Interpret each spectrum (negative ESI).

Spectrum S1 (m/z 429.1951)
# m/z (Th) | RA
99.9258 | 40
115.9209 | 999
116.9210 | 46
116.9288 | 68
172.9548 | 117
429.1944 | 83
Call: Unassigned. CE 27.5.

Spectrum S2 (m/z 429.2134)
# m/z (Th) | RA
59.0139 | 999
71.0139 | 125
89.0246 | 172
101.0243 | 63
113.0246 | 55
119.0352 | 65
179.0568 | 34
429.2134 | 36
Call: Ion C21H33O9-, likely [M-H]- of C21H34O9; structure open. CE 27.5.
Annotated peaks: 429.2134 = C21H33O9- precursor; 119.0352 = C4H7O4-; 113.0246 = C5H5O3-; 101.0243 = C4H5O3-; 89.0246 = C3H5O3-; 71.0139 = C3H3O2-; 59.0139 = C2H3O2-

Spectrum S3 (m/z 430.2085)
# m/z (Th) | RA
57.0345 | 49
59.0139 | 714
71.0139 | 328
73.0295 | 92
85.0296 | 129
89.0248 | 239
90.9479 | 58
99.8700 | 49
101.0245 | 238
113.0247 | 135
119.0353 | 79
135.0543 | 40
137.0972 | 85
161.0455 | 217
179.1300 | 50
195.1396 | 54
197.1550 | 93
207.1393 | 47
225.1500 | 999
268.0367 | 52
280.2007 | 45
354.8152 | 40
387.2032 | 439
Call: Tentative composition C20H32NO9-. CE 27.5.
Annotated peaks: 387.2032 = C19H31O8- loss of HNCO; 225.1500 = C13H21O3-; 207.1393 = C13H19O2-; 197.1550 = C12H21O2-; 195.1396 = C12H19O2-; 179.1300 = C8H19O4-; 161.0455 = C6H9O5-; 137.0972 = C9H13O-; 119.0353 = C4H7O4-; 113.0247 = C5H5O3-; 101.0245 = C4H5O3-; 89.0248 = C3H5O3-; 85.0296 = C4H5O2-; 73.0295 = C3H5O2-; 71.0139 = C3H3O2-; 59.0139 = C2H3O2-; 57.0345 = C3H5O-

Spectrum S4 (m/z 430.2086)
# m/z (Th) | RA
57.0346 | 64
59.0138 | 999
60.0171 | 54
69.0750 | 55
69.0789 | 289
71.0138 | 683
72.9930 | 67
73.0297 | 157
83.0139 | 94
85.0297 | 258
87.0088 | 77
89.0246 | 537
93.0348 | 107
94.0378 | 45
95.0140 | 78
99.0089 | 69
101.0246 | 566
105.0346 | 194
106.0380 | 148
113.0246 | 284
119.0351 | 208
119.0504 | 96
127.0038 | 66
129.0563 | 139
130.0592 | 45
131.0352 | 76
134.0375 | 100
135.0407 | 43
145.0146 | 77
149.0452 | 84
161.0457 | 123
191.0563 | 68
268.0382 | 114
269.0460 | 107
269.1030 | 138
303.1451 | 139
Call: The ion is C20H32NO9-. CE 27.5.
Annotated peaks: 303.1451 = C14H23O7- loss of C6H9NO2; 269.1030 = C13H17O6- loss of C7H15NO3; 191.0563 = C7H11O6-; 161.0457 = C6H9O5-; 149.0452 = C5H9O5-; 145.0146 = C5H5O5-; 134.0375 = C8H6O2-•; 131.0352 = C5H7O4-; 129.0563 = C6H9O3-; 127.0038 = C5H3O4-; 119.0504 = C8H7O-; 119.0351 = C4H7O4-; 113.0246 = C5H5O3-; 105.0346 = C7H5O-; 101.0246 = C4H5O3-; 99.0089 = C4H3O3-; 95.0140 = C5H3O2-; 93.0348 = C6H5O-; 89.0246 = C3H5O3-; 87.0088 = C3H3O3-; 85.0297 = C4H5O2-; 83.0139 = C4H3O2-; 73.0297 = C3H5O2-; 72.9930 = C2HO3-; 71.0138 = C3H3O2-; 59.0138 = C2H3O2-; 57.0346 = C3H5O-

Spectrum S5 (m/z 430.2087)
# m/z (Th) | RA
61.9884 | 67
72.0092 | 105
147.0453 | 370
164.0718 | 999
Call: Formula only (level 4): ion C20H32NO9-; adduct uncertain. CE 27.5.
Annotated peaks: 164.0718 = C9H10NO2-; 147.0453 = C9H7O2-; 72.0092 = C2H2NO2-

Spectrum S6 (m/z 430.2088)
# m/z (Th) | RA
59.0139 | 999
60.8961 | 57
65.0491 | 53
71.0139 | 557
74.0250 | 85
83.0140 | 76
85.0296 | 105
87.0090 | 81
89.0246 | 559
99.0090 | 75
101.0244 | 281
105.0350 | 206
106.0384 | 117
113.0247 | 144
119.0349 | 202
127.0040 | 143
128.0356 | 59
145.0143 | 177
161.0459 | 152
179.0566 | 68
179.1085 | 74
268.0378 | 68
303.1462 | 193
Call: The ion is C20H32NO9-. CE 27.5.
Annotated peaks: 303.1462 = C14H23O7- loss of C6H9NO2; 179.1085 = C11H15O2-; 179.0566 = C6H11O6-; 161.0459 = C6H9O5-; 145.0143 = C5H5O5-; 128.0356 = C5H6NO3-; 127.0040 = C5H3O4-; 119.0349 = C4H7O4-; 113.0247 = C5H5O3-; 105.0350 = C7H5O-; 101.0244 = C4H5O3-; 99.0090 = C4H3O3-; 89.0246 = C3H5O3-; 87.0090 = C3H3O3-; 85.0296 = C4H5O2-; 83.0140 = C4H3O2-; 74.0250 = C2H4NO2-; 71.0139 = C3H3O2-; 59.0139 = C2H3O2-

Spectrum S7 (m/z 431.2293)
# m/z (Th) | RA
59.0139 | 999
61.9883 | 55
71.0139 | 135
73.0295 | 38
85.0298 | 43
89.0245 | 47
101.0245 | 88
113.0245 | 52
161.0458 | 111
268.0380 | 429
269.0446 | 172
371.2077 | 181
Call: The ion is C21H35O9-. CE 27.5.
Annotated peaks: 371.2077 = C19H31O7- loss of C2H4O2; 161.0458 = C6H9O5-; 113.0245 = C5H5O3-; 101.0245 = C4H5O3-; 89.0245 = C3H5O3-; 85.0298 = C4H5O2-; 71.0139 = C3H3O2-; 59.0139 = C2H3O2-

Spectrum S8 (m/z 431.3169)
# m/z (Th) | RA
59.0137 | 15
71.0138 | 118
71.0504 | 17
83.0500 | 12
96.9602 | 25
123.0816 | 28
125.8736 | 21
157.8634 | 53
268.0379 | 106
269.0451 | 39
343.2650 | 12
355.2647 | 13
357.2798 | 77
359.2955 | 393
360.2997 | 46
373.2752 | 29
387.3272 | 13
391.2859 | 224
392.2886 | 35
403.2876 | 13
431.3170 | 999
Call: The ion is C27H43O4-. CE 27.5.
Annotated peaks: 431.3170 = C27H43O4- precursor; 391.2859 = C24H39O4- loss of C3H4; 373.2752 = C24H37O3- loss of C3H6O; 359.2955 = C24H39O2- loss of C3H4O2; 357.2798 = C24H37O2- loss of C3H6O2; 123.0816 = C8H11O-; 71.0504 = C4H7O-; 71.0138 = C3H3O2-

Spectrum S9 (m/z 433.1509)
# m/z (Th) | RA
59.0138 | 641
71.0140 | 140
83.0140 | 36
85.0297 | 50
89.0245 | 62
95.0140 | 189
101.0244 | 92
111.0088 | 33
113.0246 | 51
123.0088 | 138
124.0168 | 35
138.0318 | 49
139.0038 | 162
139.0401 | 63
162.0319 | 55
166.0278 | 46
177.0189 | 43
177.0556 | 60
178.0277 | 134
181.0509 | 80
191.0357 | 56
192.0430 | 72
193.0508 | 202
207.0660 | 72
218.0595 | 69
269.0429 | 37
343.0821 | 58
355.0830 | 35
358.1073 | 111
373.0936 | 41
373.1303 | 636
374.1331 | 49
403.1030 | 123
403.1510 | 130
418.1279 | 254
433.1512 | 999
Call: The ion is C22H25O9-. CE 27.5.
Annotated peaks: 433.1512 = C22H25O9- precursor; 418.1279 = C21H22O9-•; 373.1303 = C20H21O7- loss of C2H4O2; 373.0936 = C19H17O8- loss of C3H8O; 358.1073 = C19H18O7-•; 355.0830 = C19H15O7- loss of C3H10O2; 343.0821 = C18H15O7- loss of C4H10O2; 218.0595 = C12H10O4-•; 207.0660 = C11H11O4-; 193.0508 = C10H9O4-; 192.0430 = C10H8O4-•; 191.0357 = C10H7O4-; 181.0509 = C9H9O4-; 178.0277 = C9H6O4-•; 177.0556 = C10H9O3-; 177.0189 = C9H5O4-; 139.0401 = C7H7O3-; 113.0246 = C5H5O3-; 111.0088 = C5H3O3-; 101.0244 = C4H5O3-; 95.0140 = C5H3O2-; 89.0245 = C3H5O3-; 85.0297 = C4H5O2-; 83.0140 = C4H3O2-; 71.0140 = C3H3O2-; 59.0138 = C2H3O2-

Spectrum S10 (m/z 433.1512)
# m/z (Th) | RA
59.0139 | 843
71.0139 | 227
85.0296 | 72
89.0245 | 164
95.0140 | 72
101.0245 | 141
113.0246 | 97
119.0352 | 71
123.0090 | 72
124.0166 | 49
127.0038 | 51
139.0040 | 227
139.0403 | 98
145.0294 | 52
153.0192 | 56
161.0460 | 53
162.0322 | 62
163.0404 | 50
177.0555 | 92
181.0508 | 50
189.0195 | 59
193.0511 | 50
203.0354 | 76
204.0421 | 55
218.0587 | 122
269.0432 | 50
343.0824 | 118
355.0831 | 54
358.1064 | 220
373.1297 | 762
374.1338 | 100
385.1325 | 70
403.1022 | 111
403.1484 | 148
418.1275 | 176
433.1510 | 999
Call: The ion is C22H25O9-. CE 27.5.
Annotated peaks: 433.1510 = C22H25O9- precursor; 418.1275 = C21H22O9-•; 373.1297 = C20H21O7- loss of C2H4O2; 358.1064 = C19H18O7-•; 355.0831 = C19H15O7- loss of C3H10O2; 343.0824 = C18H15O7- loss of C4H10O2; 218.0587 = C12H10O4-•; 203.0354 = C11H7O4-; 193.0511 = C10H9O4-; 181.0508 = C9H9O4-; 177.0555 = C10H9O3-; 163.0404 = C9H7O3-; 161.0460 = C6H9O5-; 153.0192 = C7H5O4-; 145.0294 = C9H5O2-; 139.0403 = C7H7O3-; 127.0038 = C5H3O4-; 119.0352 = C4H7O4-; 113.0246 = C5H5O3-; 101.0245 = C4H5O3-; 95.0140 = C5H3O2-; 89.0245 = C3H5O3-; 85.0296 = C4H5O2-; 71.0139 = C3H3O2-; 59.0139 = C2H3O2-

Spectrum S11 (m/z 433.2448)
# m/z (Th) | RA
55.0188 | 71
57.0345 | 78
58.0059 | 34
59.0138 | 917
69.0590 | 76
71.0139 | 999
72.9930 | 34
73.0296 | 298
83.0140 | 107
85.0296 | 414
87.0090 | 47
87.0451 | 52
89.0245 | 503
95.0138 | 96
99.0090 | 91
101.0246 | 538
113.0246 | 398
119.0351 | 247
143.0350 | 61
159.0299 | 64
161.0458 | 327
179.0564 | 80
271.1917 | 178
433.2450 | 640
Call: Level 3: related to the [M-H]- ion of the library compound, CC(O)C=CC1C(C)C(OC2OC(CO)C(O)C(O)C2O)C(O)CC1(C)C, with +C2H4O (+44.0262 Da). Likely C21H38O9, observed as [M-H]-. The scaffold is a hypothesis. CE 27.5.
Annotated peaks: 433.2450 = C21H37O9- precursor; 271.1917 = C15H27O4- loss of C6H10O5; 161.0458 = C6H9O5-; 159.0299 = C6H7O5-; 143.0350 = C6H7O4-; 119.0351 = C4H7O4-; 113.0246 = C5H5O3-; 101.0246 = C4H5O3-; 99.0090 = C4H3O3-; 95.0138 = C5H3O2-; 89.0245 = C3H5O3-; 87.0090 = C3H3O3-; 85.0296 = C4H5O2-; 83.0140 = C4H3O2-; 73.0296 = C3H5O2-; 72.9930 = C2HO3-; 71.0139 = C3H3O2-; 59.0138 = C2H3O2-; 57.0345 = C3H5O-; 55.0188 = C3H3O-

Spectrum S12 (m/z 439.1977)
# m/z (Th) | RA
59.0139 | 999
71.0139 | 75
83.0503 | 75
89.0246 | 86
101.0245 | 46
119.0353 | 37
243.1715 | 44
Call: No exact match. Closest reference: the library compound, C=CC1(C)CC(OC(=O)C(=CCOC(C)=O)CO)C(C(=C)C(=O)OC)C(O)C1C(=C)CO ([M-H]- 451.1974), shifted by -12.0000 (-C). So [M-H]- of C22H32O9. The formula is firmer than the structure. CE 27.5.
Annotated peaks: 119.0353 = C4H7O4-; 101.0245 = C4H5O3-; 89.0246 = C3H5O3-; 83.0503 = C5H7O-; 71.0139 = C3H3O2-; 59.0139 = C2H3O2-

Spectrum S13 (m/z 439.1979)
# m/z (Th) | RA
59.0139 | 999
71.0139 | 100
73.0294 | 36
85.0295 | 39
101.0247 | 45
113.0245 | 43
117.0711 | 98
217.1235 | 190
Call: The ion is C22H31O9-. CE 27.5.
Annotated peaks: 217.1235 = C14H17O2-; 117.0711 = C9H9-; 113.0245 = C5H5O3-; 101.0247 = C4H5O3-; 71.0139 = C3H3O2-; 59.0139 = C2H3O2-

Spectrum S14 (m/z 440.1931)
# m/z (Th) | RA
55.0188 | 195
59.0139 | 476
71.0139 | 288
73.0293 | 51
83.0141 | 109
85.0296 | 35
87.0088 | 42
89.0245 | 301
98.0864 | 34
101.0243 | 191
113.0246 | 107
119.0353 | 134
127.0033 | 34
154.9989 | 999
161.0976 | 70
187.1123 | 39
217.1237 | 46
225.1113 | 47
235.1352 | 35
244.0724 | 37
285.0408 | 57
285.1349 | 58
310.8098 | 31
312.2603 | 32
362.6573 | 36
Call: Best formula C21H31NO9 as [M-H]-; not identified further. CE 27.5.
Annotated peaks: 285.1349 = C14H21O6- loss of C7H9NO3; 217.1237 = C14H17O2-; 161.0976 = C11H13O-; 119.0353 = C4H7O4-; 113.0246 = C5H5O3-; 101.0243 = C4H5O3-; 89.0245 = C3H5O3-; 87.0088 = C3H3O3-; 83.0141 = C4H3O2-; 73.0293 = C3H5O2-; 71.0139 = C3H3O2-; 59.0139 = C2H3O2-; 55.0188 = C3H3O-

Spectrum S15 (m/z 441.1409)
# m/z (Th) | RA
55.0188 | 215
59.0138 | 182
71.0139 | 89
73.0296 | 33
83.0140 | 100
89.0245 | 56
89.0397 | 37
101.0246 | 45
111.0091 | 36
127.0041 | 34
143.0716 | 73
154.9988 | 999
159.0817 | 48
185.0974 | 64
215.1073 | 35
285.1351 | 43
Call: Ion C20H25O11-, likely [M-H]- of C20H26O11; structure open. CE 27.5.
Annotated peaks: 285.1351 = C14H21O6- loss of C6H4O5; 185.0974 = C13H13O-; 159.0817 = C11H11O-; 143.0716 = C7H11O3-; 101.0246 = C4H5O3-; 89.0245 = C3H5O3-; 83.0140 = C4H3O2-; 71.0139 = C3H3O2-; 59.0138 = C2H3O2-; 55.0188 = C3H3O-

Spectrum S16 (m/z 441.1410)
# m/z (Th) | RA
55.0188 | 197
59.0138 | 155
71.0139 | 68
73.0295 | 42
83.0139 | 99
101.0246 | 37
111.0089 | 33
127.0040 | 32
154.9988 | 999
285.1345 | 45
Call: Ion C20H25O11-, likely [M-H]- of C20H26O11; structure open. CE 27.5.
Annotated peaks: 285.1345 = C14H21O6- loss of C6H4O5; 83.0139 = C4H3O2-; 73.0295 = C3H5O2-; 71.0139 = C3H3O2-; 59.0138 = C2H3O2-; 55.0188 = C3H3O-

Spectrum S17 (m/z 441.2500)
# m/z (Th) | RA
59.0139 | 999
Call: Ion C23H37O8-, likely [M-H]- of C23H38O8; structure open. CE 27.5.
Annotated peaks: 59.0139 = C2H3O2-

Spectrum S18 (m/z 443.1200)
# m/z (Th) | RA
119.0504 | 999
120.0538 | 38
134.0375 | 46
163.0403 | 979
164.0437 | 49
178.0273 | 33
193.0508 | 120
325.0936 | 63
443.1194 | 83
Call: Ion C19H23O12-, likely [M-H]- of C19H24O12; structure open. CE 27.5.
Annotated peaks: 443.1194 = C19H23O12- precursor; 325.0936 = C15H17O8- loss of C4H6O4; 193.0508 = C10H9O4-; 163.0403 = C9H7O3-; 119.0504 = C8H7O-

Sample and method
Source given for the study: Platycodon grandiflorus
Acquired on: Q Exactive
Project: Reference metabolome of Platycodon grandiflorus, several tissues, redundant spectra removed
